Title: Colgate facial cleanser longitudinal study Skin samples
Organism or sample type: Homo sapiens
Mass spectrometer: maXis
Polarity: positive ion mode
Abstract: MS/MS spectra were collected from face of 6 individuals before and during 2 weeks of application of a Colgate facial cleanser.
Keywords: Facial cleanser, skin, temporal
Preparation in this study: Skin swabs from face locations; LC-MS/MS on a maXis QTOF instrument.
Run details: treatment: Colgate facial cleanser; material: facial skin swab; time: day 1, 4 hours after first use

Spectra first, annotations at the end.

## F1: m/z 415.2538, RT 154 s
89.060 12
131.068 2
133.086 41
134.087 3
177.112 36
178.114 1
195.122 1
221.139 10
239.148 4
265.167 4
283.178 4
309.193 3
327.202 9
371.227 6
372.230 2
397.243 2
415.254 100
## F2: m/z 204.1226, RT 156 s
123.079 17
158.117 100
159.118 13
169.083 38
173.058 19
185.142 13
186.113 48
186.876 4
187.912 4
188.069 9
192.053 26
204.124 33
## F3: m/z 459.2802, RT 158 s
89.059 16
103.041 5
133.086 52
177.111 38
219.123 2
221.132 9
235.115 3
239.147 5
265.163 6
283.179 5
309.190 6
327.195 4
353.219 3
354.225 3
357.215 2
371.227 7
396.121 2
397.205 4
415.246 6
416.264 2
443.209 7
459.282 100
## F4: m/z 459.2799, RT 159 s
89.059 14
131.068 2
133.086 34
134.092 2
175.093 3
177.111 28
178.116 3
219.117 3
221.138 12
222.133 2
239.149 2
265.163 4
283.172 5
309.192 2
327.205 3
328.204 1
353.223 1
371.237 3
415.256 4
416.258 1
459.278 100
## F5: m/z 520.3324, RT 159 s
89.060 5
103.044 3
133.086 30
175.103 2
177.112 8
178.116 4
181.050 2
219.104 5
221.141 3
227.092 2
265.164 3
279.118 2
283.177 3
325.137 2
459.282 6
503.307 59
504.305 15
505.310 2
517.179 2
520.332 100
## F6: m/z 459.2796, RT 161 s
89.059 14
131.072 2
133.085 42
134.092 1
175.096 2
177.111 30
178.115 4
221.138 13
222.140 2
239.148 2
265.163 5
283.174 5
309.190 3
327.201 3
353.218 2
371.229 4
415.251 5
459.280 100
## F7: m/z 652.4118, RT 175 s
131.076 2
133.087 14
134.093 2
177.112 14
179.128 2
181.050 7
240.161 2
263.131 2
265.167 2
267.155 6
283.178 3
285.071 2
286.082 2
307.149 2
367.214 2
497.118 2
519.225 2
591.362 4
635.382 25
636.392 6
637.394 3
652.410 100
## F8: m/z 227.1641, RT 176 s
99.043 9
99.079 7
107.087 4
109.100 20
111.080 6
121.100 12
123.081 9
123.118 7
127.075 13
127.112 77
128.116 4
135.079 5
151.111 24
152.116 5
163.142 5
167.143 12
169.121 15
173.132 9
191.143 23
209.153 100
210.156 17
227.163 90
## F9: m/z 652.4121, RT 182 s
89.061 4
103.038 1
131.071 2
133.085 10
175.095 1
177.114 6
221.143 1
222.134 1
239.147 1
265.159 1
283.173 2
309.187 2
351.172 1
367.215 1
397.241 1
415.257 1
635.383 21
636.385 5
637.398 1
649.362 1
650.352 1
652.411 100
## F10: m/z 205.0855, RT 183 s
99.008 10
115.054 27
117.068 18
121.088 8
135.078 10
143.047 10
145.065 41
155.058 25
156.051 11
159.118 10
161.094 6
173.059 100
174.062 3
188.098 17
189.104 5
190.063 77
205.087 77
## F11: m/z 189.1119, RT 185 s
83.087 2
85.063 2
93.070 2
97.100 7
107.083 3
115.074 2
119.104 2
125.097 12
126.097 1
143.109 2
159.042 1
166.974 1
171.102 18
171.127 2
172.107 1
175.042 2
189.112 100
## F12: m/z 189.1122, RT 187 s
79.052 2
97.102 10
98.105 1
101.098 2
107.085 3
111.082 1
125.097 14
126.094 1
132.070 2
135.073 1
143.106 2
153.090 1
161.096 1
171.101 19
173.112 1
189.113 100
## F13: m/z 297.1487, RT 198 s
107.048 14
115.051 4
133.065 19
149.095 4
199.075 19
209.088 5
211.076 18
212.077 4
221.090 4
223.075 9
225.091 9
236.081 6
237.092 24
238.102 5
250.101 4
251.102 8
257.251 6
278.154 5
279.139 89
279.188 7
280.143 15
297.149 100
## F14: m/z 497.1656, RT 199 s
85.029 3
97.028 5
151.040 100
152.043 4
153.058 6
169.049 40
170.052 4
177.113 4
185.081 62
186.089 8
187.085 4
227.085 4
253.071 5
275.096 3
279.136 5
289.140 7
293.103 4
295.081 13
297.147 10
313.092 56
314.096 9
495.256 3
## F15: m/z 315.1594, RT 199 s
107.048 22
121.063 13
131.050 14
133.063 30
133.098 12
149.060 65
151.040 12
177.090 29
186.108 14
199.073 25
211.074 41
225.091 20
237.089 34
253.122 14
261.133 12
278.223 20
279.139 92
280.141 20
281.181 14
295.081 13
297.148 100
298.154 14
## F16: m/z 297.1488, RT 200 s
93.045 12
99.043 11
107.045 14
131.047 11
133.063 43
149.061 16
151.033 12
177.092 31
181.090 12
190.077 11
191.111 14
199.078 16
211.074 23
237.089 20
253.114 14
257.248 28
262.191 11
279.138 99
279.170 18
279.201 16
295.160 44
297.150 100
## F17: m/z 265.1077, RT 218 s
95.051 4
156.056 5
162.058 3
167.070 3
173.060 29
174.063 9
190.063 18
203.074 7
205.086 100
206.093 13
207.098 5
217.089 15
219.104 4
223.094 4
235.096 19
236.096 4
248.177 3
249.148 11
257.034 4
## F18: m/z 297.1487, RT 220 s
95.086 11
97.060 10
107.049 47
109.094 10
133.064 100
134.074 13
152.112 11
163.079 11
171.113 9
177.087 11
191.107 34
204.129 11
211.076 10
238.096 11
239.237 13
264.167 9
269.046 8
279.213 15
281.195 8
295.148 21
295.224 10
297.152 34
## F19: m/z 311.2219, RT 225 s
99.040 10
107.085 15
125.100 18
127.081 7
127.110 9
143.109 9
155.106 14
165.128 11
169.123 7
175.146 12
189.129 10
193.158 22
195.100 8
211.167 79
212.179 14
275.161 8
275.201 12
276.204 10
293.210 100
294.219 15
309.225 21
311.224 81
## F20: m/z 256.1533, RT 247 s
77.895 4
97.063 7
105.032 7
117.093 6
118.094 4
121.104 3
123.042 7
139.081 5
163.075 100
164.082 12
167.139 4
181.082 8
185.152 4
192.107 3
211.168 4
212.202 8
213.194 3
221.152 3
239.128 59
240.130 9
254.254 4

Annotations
F1 (415.2538): [M+H]+ of Nonaethylene glycol (C18H38O10); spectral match. O(CCOCCO)CCOCCOCCOCCOCCOCCOCCO. Belongs to Organic oxygen compounds / Organooxygen compounds.
Peak formulas, by exact mass: 89.060 C4H9O2+ | 133.086 C6H13O3+ | 177.112 C8H17O4+ | 195.122 C8H19O5+ | 221.139 C10H21O5+ | 239.148 C10H23O6+ | 309.193 C14H29O7+ | 327.202 C14H31O8+ (C4H8O2 lost) | 371.227 C16H35O9+ (C2H4O lost) | 397.243 C18H37O9+ (H2O lost) | 415.254 C18H39O10+ precursor
F2 (204.1226): Composition C9H18NO4+; not identified further. (p = 0.99).
Peak formulas, by exact mass: 123.079 C8H11O+ (CH7NO3 lost) | 158.117 C8H16NO2+ (CH2O2 lost) | 186.113 C9H16NO3+ (H2O lost) | 204.124 C9H18NO4+ precursor
F3 (459.2802): Composition C20H43O11+; not identified further. Likely class: Organooxygen compounds. Possibly formed in the source.
Peak formulas, by exact mass: 89.059 C4H9O2+ | 133.086 C6H13O3+ | 177.111 C8H17O4+ | 219.123 C10H19O5+ | 221.132 C17H17+ | 235.115 C10H19O6+ | 239.147 C10H23O6+ | 265.163 C12H25O6+ | 309.190 C14H29O7+ | 371.227 C16H35O9+ (C4H8O2 lost) | 397.205 C17H33O10+ (C3H10O lost) | 459.282 C20H43O11+ precursor
F4 (459.2799): Tentative: decaethylene glycol (C20H42O11, [M+H]+), OCCOCCOCCOCCOCCOCCOCCOCCOCCOCCO, or a close isomer. (Organooxygen compounds).
Peak formulas, by exact mass: 89.059 C4H9O2+ | 133.086 C6H13O3+ | 177.111 C8H17O4+ | 219.117 C17H15+ | 221.138 C10H21O5+ | 239.149 C10H23O6+ | 265.163 C12H25O6+ | 309.192 C14H29O7+ | 415.256 C18H39O10+ (C2H4O lost) | 459.278 C20H43O11+ precursor
F5 (520.3324): Composition C22H50NO12+; not identified further.
Peak formulas, by exact mass: 89.060 C4H9O2+ | 133.086 C6H13O3+ | 177.112 C8H17O4+ | 265.164 C12H25O6+ | 459.282 C20H43O11+ (C2H7NO lost) | 503.307 C22H47O12+ (NH3 lost) | 504.305 C21H46NO12+ (CH4 lost) | 520.332 C22H50NO12+ precursor
F6 (459.2796): Level 2: decaethylene glycol | C20H42O11 | [M+H]+ | OCCOCCOCCOCCOCCOCCOCCOCCOCCOCCO. Compound class: Organic oxygen compounds / Organooxygen compounds.
Peak formulas, by exact mass: 89.059 C4H9O2+ | 133.085 C6H13O3+ | 175.096 C8H15O4+ | 177.111 C8H17O4+ | 221.138 C10H21O5+ | 239.148 C10H23O6+ | 265.163 C12H25O6+ | 283.174 C12H27O7+ | 309.190 C14H29O7+ | 327.201 C14H31O8+ | 353.218 C16H33O8+ | 371.229 C16H35O9+ (C4H8O2 lost) | 415.251 C18H39O10+ (C2H4O lost) | 459.280 C20H43O11+ precursor
F7 (652.4118): Composition C28H62NO15+; not identified further. Likely class: Organooxygen compounds. (p = 0.90).
Peak formulas, by exact mass: 177.112 C8H17O4+ | 179.128 C8H19O4+ | 181.050 C9H9O4+ | 240.161 C13H22NO3+ | 307.149 C24H19+ | 591.362 C26H55O14+ (C2H7NO lost) | 635.382 C28H59O15+ (NH3 lost) | 652.410 C28H62NO15+ precursor
F8 (227.1641): Composition C13H23O3+; not identified further.
Peak formulas, by exact mass: 99.043 C5H7O2+ | 109.100 C8H13+ | 111.080 C7H11O+ | 121.100 C9H13+ | 123.081 C8H11O+ | 127.075 C7H11O2+ | 127.112 C8H15O+ | 151.111 C10H15O+ (C3H8O2 lost) | 167.143 C11H19O+ (C2H4O2 lost) | 169.121 C10H17O2+ (C3H6O lost) | 173.132 C13H17+ (3 H2O lost) | 191.143 C13H19O+ (2 H2O lost) | 209.153 C13H21O2+ (H2O lost) | 227.163 C13H23O3+ precursor
F9 (652.4121): Composition C28H62NO15+; not identified further. Likely class: Organooxygen compounds. (p = 0.98).
Peak formulas, by exact mass: 103.038 C4H7O3+ | 131.071 C6H11O3+ | 133.085 C6H13O3+ | 222.134 C9H20NO5+ | 239.147 C10H23O6+ | 265.159 C19H21O+ | 283.173 C12H27O7+ | 635.383 C28H59O15+ (NH3 lost) | 652.411 C28H62NO15+ precursor
F10 (205.0855): Composition C12H13O3+; not identified further.
Peak formulas, by exact mass: 99.008 C4H3O3+ | 115.054 C9H7+ (C3H6O3 lost) | 145.065 C10H9O+ (C2H4O2 lost) | 173.059 C11H9O2+ (CH4O lost) | 205.087 C12H13O3+ precursor
F11 (189.1119): [M+H]+ of Azelaic acid (C9H16O4); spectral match. O=C(O)CCCCCCCC(=O)O. Class: Fatty Acyls.
Peak formulas, by exact mass: 83.087 C6H11+ | 93.070 C7H9+ (C2H8O4 lost) | 97.100 C7H13+ (C2H4O4 lost) | 125.097 C8H13O+ (CH2O2 + H2O lost) | 171.102 C9H15O3+ (H2O lost) | 189.112 C9H17O4+ precursor
F12 (189.1122): Putatively Azelaic acid (C9H16O4, [M+H]+): O=C(O)CCCCCCCC(=O)O Shorthand FA 9:1;O2.
Peak formulas, by exact mass: 97.102 C7H13+ (C2H4O4 lost) | 107.085 C8H11+ (CH6O4 lost) | 125.097 C8H13O+ (CH2O2 + H2O lost) | 143.106 C8H15O2+ (CH2O2 lost) | 153.090 C9H13O2+ (2 H2O lost) | 171.101 C9H15O3+ (H2O lost) | 189.113 C9H17O4+ precursor
F13 (297.1487): Composition C19H21O3+; not identified further. (p = 0.97).
Peak formulas, by exact mass: 107.048 C7H7O+ | 133.065 C9H9O+ | 149.095 C10H13O+ | 199.075 C13H11O2+ (C6H10O lost) | 211.076 C14H11O2+ (C5H10O lost) | 223.075 C15H11O2+ (C4H10O lost) | 225.091 C15H13O2+ (C4H8O lost) | 237.092 C16H13O2+ (C3H8O lost) | 279.139 C19H19O2+ (H2O lost) | 297.149 C19H21O3+ precursor
F14 (497.1656): Likely formula C23H28O12 ([M+H]+, ion C23H29O12+). Likely class: Tannins.
Peak formulas, by exact mass: 97.028 C5H5O2+ | 151.040 C8H7O3+ | 169.049 C8H9O4+ | 177.113 C8H17O4+ | 185.081 C9H13O4+ | 253.071 C12H13O6+ | 279.136 C19H19O2+ | 295.081 C14H15O7+ | 297.147 C19H21O3+ | 313.092 C14H17O8+
Possible structures for C23H28O12 [M+H]+ (probability): COc1cc(C(=O)OCC2OC(Oc3cc(OC)c(OC)c(OC)c3)C(O)C(O)C2O)ccc1O (44%) | none of these (56%)
F15 (315.1594): Composition C19H23O4+; not identified further. (p = 1.00).
Peak formulas, by exact mass: 107.048 C7H7O+ | 131.050 C9H7O+ | 133.063 C9H9O+ | 149.060 C9H9O2+ | 151.040 C8H7O3+ | 177.090 C11H13O2+ | 199.073 C13H11O2+ | 211.074 C14H11O2+ | 225.091 C15H13O2+ (C4H10O2 lost) | 237.089 C16H13O2+ (C3H10O2 lost) | 253.122 C17H17O2+ (C2H6O2 lost) | 279.139 C19H19O2+ (2 H2O lost) | 297.148 C19H21O3+ (H2O lost)
F16 (297.1488): Composition C19H21O3+; not identified further.
Peak formulas, by exact mass: 99.043 C5H7O2+ | 133.063 C9H9O+ | 177.092 C11H13O2+ | 211.074 C14H11O2+ (C5H10O lost) | 237.089 C16H13O2+ (C3H8O lost) | 279.138 C19H19O2+ (H2O lost) | 297.150 C19H21O3+ precursor
Possible structures for C19H20O3 [M+H]+ (probability): Cryptotanshinone, CC1COC2=C1C(=O)C(=O)c1c2ccc2c1CCCC2(C)C (10%) | none of these (90%)
F17 (265.1077): Composition C14H17O5+; not identified further.
Peak formulas, by exact mass: 173.060 C11H9O2+ (C3H8O3 lost) | 205.086 C12H13O3+ (C2H4O2 lost) | 235.096 C13H15O4+ (CH2O lost)
F18 (297.1487): Composition C19H21O3+; not identified further. (p = 0.94).
Peak formulas, by exact mass: 95.086 C7H11+ | 107.049 C7H7O+ | 133.064 C9H9O+ | 191.107 C12H15O2+ | 211.076 C14H11O2+ (C5H10O lost)
F19 (311.2219): Composition C18H31O4+; not identified further.
Peak formulas, by exact mass: 107.085 C8H11+ | 155.106 C9H15O2+ | 165.128 C11H17O+ | 169.123 C10H17O2+ | 193.158 C13H21O+ | 195.100 C11H15O3+ | 211.167 C13H23O2+ | 275.201 C18H27O2+ (2 H2O lost) | 293.210 C18H29O3+ (H2O lost) | 311.224 C18H31O4+ precursor
F20 (256.1533): Composition C13H22NO4+; not identified further. This ion alone may not settle the call.
Peak formulas, by exact mass: 163.075 C10H11O2+ (C3H11NO2 lost) | 239.128 C13H19O4+ (NH3 lost)
